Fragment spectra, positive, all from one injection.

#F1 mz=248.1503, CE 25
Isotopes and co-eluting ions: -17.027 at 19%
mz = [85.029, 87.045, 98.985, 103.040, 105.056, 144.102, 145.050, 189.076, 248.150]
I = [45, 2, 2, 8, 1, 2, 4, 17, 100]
label = ["C4H5O2+ (C7H17NO3 lost)", "C4H7O2+ (C7H15NO3 lost)", "", "C4H7O3+ (C7H15NO2 lost)", "", "C7H14NO2+ (C4H8O3 lost)", "C6H9O4+ (C5H13NO lost)", "C8H13O5+ (C3H9N lost)", "precursor"]
Assignment: acylcarnitine; CAR 4:0;O; C11H21NO5; [M+H]+. Retention 1.0 min.

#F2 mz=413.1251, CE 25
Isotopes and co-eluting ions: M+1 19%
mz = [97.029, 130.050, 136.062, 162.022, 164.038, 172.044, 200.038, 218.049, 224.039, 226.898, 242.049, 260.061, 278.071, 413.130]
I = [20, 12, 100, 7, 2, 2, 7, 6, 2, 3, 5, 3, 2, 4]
label = ["C5H5O2+", "C5H8NO3+", "", "", "", "", "", "", "", "", "", "", "", "precursor"]
Assignment: Likely formula C15H20N6O6S ([M+H]+, ion C15H21N6O6S+). Likely class: 5'-deoxyribonucleosides. Confidence 0.99. Retention 0.9 min.
Ranked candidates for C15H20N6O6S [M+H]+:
CC(=O)NC(CSCC1OC(n2cnc3c(N)ncnc32)C(O)C1O)C(=O)O (in silico) (0.22)
none of these (0.78)

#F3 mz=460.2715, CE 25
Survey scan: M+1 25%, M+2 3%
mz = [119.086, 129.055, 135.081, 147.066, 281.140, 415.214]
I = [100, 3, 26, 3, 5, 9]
label = ["C9H11+", "", "C9H11O+", "", "C15H21O5+ (C11H17NO lost)", "C24H31O6+ (C2H7N lost)"]
Assignment: Formula only (level 4): ion C26H38NO6+; adduct uncertain. Retention 1.3 min.

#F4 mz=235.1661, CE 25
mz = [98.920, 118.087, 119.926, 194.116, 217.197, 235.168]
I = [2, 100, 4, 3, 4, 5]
label = ["", "C5H12NO2+ (C5H11NO2 lost)", "", "", "", "precursor"]
Assignment: The ion is C10H23N2O4+. Confidence 0.95. Retention 1.0 min.

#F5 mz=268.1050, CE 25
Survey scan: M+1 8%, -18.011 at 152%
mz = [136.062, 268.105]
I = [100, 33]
label = ["C5H6N5+ (C5H8O4 lost)", "precursor"]
Assignment: Likely formula C10H13N5O4 ([M+H]+, ion C10H14N5O4+). Likely class: Purine nucleosides. Confidence 0.70. Retention 0.9 min.
Ranked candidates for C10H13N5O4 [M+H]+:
Adenosine, Nc1ncnc2c1ncn2C1OC(CO)C(O)C1O (0.46)
2-(6-aminopurin-9-yl)-5-methoxyoxolane-3,4-diol, COC1OC(n2cnc3c(N)ncnc32)C(O)C1O (0.07)
2-(hydroxymethyl)-5-(2-imino-1H-purin-9-yl)oxolane-3,4-diol, N=c1nc2c(c[nH]1)ncn2C1OC(CO)C(O)C1O (0.03)
none of these (0.44)

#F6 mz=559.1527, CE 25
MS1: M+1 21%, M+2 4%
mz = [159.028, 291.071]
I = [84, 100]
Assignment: The ion is C20H24N8NaO10+. Confidence 0.98. Retention 0.9 min.

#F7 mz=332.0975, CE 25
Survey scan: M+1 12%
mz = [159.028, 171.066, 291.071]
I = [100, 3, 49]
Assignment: The ion is C12H15N5NaO5+. This ion alone may not settle the call. Confidence 0.96. Retention 0.9 min.

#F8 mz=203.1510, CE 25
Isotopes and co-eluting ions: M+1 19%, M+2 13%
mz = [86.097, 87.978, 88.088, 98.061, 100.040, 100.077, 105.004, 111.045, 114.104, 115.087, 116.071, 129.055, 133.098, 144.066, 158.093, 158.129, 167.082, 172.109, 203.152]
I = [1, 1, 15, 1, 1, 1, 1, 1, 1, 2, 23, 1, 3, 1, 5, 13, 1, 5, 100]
label = ["C5H12N+ (C3H7N3O2 lost)", "", "C3H10N3+ (C5H9NO2 lost)", "", "", "", "", "", "", "C5H11N2O+ (C3H8N2O lost)", "C5H10NO2+ (C3H9N3 lost)", "", "C5H13N2O2+ (C3H6N2 lost)", "", "C6H12N3O2+ (C2H7N lost)", "C7H16N3O+ (CH3NO lost)", "", "C7H14N3O2+ (CH5N lost)", "precursor"]
Assignment: Likely formula C8H18N4O2 ([M+H]+, ion C8H19N4O2+). Confidence 0.97. Retention 1.0 min.
Ranked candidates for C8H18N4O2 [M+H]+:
Symmetric dimethylarginine, CN=C(NC)NCCCC(N)C(=O)O (0.26)
none of these (0.74)

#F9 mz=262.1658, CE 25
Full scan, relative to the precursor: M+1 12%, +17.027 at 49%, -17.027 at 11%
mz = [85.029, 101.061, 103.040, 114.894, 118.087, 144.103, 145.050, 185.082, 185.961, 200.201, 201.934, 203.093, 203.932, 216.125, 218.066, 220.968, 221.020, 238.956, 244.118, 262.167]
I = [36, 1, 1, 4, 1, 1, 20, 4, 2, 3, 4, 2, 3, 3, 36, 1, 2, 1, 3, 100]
label = ["C4H5O2+ (C8H19NO3 lost)", "", "", "", "", "", "C6H9O4+ (C6H15NO lost)", "C9H13O4+ (C3H11NO lost)", "", "", "", "C9H15O5+ (C3H9N lost)", "", "C10H18NO4+ (C2H6O lost)", "", "", "", "", "", "precursor"]
Assignment: CAR 5:0;O, C12H23NO5, [M+H]+; acylcarnitine by its class-specific fragments. The places of the oxygens and of any double bond are not determined. Retention 1.0 min.

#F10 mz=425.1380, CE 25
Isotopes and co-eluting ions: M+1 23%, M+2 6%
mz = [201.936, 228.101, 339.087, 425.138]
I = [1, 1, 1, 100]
label = ["", "C11H16O5+•", "", "precursor"]
Assignment: Likely formula C22H26O6 ([M+K]+, ion C22H26KO6+). This ion alone may not settle the call. Confidence 0.91. Retention 1.1 min.

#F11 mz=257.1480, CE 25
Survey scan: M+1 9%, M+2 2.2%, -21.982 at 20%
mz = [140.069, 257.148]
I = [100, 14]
label = ["C5H11NNaO2+ (C5H11NO2 lost)", "precursor"]
Assignment: The ion is C10H22N2NaO4+. This ion alone may not settle the call. Confidence 0.93. Retention 1.0 min.

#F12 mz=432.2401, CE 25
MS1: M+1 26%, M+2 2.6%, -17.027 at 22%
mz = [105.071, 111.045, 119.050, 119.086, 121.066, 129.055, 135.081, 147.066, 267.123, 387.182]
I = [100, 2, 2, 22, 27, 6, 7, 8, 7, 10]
label = ["C8H9+", "", "", "C9H11+", "C8H9O+", "C6H9O3+", "C9H11O+", "C6H11O4+", "", ""]
Assignment: The ion is C24H34NO6+. Confidence 1.00. Retention 1.1 min.

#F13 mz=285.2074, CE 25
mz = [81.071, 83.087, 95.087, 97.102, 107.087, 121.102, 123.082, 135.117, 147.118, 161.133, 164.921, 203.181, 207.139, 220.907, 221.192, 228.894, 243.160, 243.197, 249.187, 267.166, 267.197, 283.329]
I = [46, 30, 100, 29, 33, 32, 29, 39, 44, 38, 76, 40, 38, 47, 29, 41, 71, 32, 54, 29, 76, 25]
label = ["C6H9+", "C6H11+", "C7H11+ (C9H18O4 lost)", "C7H13+ (C9H16O4 lost)", "C8H11+ (C8H18O4 lost)", "C9H13+ (C7H16O4 lost)", "C8H11O+ (C8H18O3 lost)", "C10H15+ (C6H14O4 lost)", "C11H15+ (C5H14O4 lost)", "", "", "C15H23+ (CH6O4 lost)", "C13H19O2+ (C3H10O2 lost)", "", "C15H25O+ (CH2O2 + H2O lost)", "", "C13H23O4+ (C3H6 lost)", "C14H27O3+ (C2H2O lost)", "C16H25O2+ (2 H2O lost)", "", "C16H27O3+ (H2O lost)", ""]
Assignment: The ion is C16H29O4+. Confidence 0.98. Retention 0.7 min.

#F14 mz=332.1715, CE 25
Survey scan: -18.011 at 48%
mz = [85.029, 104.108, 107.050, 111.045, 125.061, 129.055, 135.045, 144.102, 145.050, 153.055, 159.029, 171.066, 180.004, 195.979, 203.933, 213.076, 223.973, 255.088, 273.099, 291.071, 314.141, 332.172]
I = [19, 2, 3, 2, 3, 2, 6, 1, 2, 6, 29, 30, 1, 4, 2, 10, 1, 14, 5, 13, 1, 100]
label = ["C4H5O2+", "C5H14NO+", "C7H7O+", "C6H7O2+", "C7H9O2+", "C6H9O3+", "C8H7O2+ (C7H19NO5 lost)", "", "C6H9O4+ (C9H17NO3 lost)", "C8H9O3+ (C7H17NO4 lost)", "", "C8H11O4+ (C7H15NO3 lost)", "", "", "", "", "", "C12H15O6+ (C3H11NO lost)", "C12H17O7+ (C3H9N lost)", "", "", "precursor"]
Assignment: The ion is C15H26NO7+. Confidence 0.97. Retention 1.1 min.

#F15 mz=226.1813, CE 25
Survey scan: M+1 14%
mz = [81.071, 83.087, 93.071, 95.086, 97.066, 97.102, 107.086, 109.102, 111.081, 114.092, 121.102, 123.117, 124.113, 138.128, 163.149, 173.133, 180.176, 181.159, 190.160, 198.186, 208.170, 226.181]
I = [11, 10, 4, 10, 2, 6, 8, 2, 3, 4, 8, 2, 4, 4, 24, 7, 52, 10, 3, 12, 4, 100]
label = ["C6H9+ (C7H15NO2 lost)", "C6H11+ (C7H13NO2 lost)", "C7H9+ (C6H15NO2 lost)", "C7H11+ (C6H13NO2 lost)", "C6H9O+ (C7H15NO lost)", "C7H13+ (C6H11NO2 lost)", "C8H11+ (C5H13NO2 lost)", "C8H13+ (C5H11NO2 lost)", "C7H11O+ (C6H13NO lost)", "C6H12NO+ (C7H12O lost)", "C9H13+ (C4H11NO2 lost)", "C9H15+ (C4H9NO2 lost)", "C8H14N+ (C5H10O2 lost)", "C9H16N+ (C4H8O2 lost)", "C12H19+ (CH5NO2 lost)", "C13H17+ (2 H2O + NH3 lost)", "C12H22N+ (CH2O2 lost)", "C12H21O+ (CH3NO lost)", "C13H20N+ (2 H2O lost)", "", "", "precursor"]
Assignment: Level 3: related to the [M+H-H2O]+ ion of Brassylic acid, O=C(O)CCCCCCCCCCCC(=O)O, with +HN -O (-0.9840 Da). 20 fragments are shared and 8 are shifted. Ion formula C13H24NO2+. The scaffold is a hypothesis. Retention 1.1 min.

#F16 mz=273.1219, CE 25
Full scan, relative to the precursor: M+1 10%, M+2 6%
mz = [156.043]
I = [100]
label = ["C5H11KNO2+ (C5H11NO2 lost)"]
Assignment: The ion is C10H22KN2O4+. This ion alone may not settle the call. Confidence 0.93. Retention 1.0 min.

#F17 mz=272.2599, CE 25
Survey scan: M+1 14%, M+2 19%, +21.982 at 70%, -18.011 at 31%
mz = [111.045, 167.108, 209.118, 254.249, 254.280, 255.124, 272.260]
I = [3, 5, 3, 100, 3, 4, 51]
label = ["", "", "", "C16H32NO+ (H2O lost)", "", "", "precursor"]
Assignment: The ion is C16H34NO2+. Confidence 0.96. Retention 1.4 min.
Ranked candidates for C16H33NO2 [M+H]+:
3-dehydrohexadecasphinganine, CCCCCCCCCCCCCC(=O)C(N)CO (0.11)
none of these (0.89)

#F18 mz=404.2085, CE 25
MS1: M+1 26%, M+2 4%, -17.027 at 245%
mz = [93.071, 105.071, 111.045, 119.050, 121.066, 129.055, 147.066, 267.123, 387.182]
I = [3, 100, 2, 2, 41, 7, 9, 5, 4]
label = ["", "C8H9+", "", "", "C8H9O+", "C6H9O3+", "C6H11O4+", "", "C22H27O6+ (NH3 lost)"]
Assignment: Likely formula C22H26O6 ([M+NH4]+, ion C22H30NO6+). Confidence 0.97. Retention 1.1 min.
Ranked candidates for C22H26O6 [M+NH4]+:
Cc1ccc(C2OC3COC(c4ccc(C)cc4)OC3C(C(O)CO)O2)cc1 (0.47)
Cc1ccc(C2OCC(C(O)C(O)C3COC(c4ccc(C)cc4)O3)O2)cc1 (0.09)
Cc1ccccc1C1OC2COC(c3ccccc3C)OC2C(C(O)CO)O1 (0.04)
Cc1ccc(C2OCC(C3OC(c4ccc(C)cc4)OC3C(O)CO)O2)cc1 (0.03)
none of these (0.37)

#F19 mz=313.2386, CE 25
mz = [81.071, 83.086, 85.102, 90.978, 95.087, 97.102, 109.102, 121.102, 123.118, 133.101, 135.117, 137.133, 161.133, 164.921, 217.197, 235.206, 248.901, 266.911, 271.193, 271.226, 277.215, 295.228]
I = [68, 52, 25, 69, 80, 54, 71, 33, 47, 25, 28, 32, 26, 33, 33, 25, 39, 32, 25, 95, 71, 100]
label = ["C6H9+", "C6H11+", "C6H13+", "", "C7H11+", "C7H13+", "C8H13+", "C9H13+ (C9H20O4 lost)", "C9H15+ (C9H18O4 lost)", "C10H13+ (C8H20O4 lost)", "C10H15+ (C8H18O4 lost)", "C10H17+ (C8H16O4 lost)", "C12H17+ (C6H16O4 lost)", "", "C16H25+ (C2H8O4 lost)", "", "", "", "C15H27O4+ (C3H6 lost)", "", "", "C18H31O3+ (H2O lost)"]
Assignment: The ion is C18H33O4+. Confidence 0.98. Retention 0.8 min.

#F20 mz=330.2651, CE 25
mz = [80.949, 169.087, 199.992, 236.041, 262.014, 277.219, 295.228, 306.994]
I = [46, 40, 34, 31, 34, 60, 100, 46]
label = ["", "C9H13O3+ (C9H23NO lost)", "", "", "", "C18H29O2+ (2 H2O + NH3 lost)", "C18H31O3+ (H2O + NH3 lost)", ""]
Assignment: The ion is C18H36NO4+. Confidence 0.91. Retention 0.9 min.

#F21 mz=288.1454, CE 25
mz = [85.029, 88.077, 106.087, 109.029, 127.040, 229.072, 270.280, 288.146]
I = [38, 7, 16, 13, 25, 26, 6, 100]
label = ["C4H5O2+", "C4H10NO+", "C4H12NO2+ (C9H10O4 lost)", "C6H5O2+ (C7H17NO4 lost)", "C6H7O3+ (C7H15NO3 lost)", "C10H13O6+ (C3H9N lost)", "", "precursor"]
Assignment: The ion is C13H22NO6+. Likely class: Fatty Acyls. Confidence 0.98. Retention 1.4 min.

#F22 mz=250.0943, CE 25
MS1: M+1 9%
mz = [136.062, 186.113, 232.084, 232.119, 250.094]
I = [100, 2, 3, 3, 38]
label = ["C5H6N5+ (C5H6O3 lost)", "", "", "", "precursor"]
Assignment: The ion is C10H12N5O3+. Confidence 1.00. Retention 0.9 min.
Ranked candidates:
Adenosine, Nc1ncnc2c1ncn2C1OC(CO)C(O)C1O as [M+H-H2O]+ (0.30)
Nc1ncnc2c1ncn2C1OC(CO)=CC1O as [M+H]+ (0.07)
5-(6-aminopurin-9-yl)-3-hydroxyoxolane-2-carbaldehyde, Nc1ncnc2c1ncn2C1CC(O)C(C=O)O1 as [M+H]+ (0.05)
none of these (0.58)

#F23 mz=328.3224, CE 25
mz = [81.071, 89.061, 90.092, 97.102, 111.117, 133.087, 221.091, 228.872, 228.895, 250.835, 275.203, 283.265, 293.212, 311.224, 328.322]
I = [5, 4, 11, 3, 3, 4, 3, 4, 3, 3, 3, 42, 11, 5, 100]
label = ["C6H9+", "", "C4H12NO+", "C7H13+", "C8H15+", "", "", "", "", "", "", "C18H35O2+ (C2H7N lost)", "", "", "precursor"]
Assignment: The ion is C20H42NO2+. Confidence 0.99. Retention 0.7 min.
Ranked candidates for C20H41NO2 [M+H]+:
2-(dimethylamino)ethyl hexadecanoate, CCCCCCCCCCCCCCCC(=O)OCCN(C)C (0.25)
1-(dimethylamino)ethyl hexadecanoate, CCCCCCCCCCCCCCCC(=O)OC(C)N(C)C (0.07)
N-ethyl-N-(2-hydroxyethyl)hexadecanamide, CCCCCCCCCCCCCCCC(=O)N(CC)CCO (0.06)
none of these (0.62)

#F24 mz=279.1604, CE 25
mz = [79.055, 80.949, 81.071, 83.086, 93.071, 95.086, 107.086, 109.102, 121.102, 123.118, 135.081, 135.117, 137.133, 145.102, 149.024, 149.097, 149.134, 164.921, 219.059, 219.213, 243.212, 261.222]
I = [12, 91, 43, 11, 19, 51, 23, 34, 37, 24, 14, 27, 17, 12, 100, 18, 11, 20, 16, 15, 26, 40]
label = ["C6H7+", "", "C6H9+ (C10H14O4 lost)", "C6H11+ (C10H12O4 lost)", "C7H9+ (C9H14O4 lost)", "C7H11+ (C9H12O4 lost)", "C8H11+ (C8H12O4 lost)", "C8H13+ (C8H10O4 lost)", "C9H13+ (C7H10O4 lost)", "C9H15+ (C7H8O4 lost)", "C9H11O+ (C7H12O3 lost)", "C10H15+ (C6H8O4 lost)", "C10H17+ (C6H6O4 lost)", "C11H13+ (C5H10O4 lost)", "C8H5O3+ (C8H18O lost)", "C10H13O+ (C6H10O3 lost)", "C11H17+ (C5H6O4 lost)", "", "", "", "", ""]
Assignment: The ion is C16H23O4+. Confidence 0.98. Retention 0.6 min.

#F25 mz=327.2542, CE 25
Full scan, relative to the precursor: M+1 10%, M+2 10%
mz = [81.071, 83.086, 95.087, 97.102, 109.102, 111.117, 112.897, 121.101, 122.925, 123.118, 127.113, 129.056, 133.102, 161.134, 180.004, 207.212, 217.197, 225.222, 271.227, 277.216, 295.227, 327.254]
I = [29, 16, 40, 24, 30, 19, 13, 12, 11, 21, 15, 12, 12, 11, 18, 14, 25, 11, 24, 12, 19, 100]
label = ["C6H9+", "C6H11+", "C7H11+", "C7H13+", "C8H13+", "C8H15+", "", "C9H13+", "", "C9H15+", "C8H15O+", "C6H9O3+ (C13H26O lost)", "C10H13+ (C9H22O4 lost)", "C12H17+ (C7H18O4 lost)", "", "C15H27+ (C4H8O4 lost)", "C16H25+ (C3H10O4 lost)", "", "", "", "", "precursor"]
Assignment: The ion is C19H35O4+. Confidence 1.00. Retention 1.1 min.

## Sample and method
Sample origin: Mus musculus
Instrument: Thermo Q Exactive Plus Orbitrap
Sample metadata: material: liver; genotype: LBP overexpression knock-in (LBP KI/KI); time: 16 weeks; method: positive mode, reversed phase C18; treatment: high-fat diet; chromatography: Reversed phase; ACQUITY UPLC CSH C18 (100 x 2.1mm,1.7um)
Study: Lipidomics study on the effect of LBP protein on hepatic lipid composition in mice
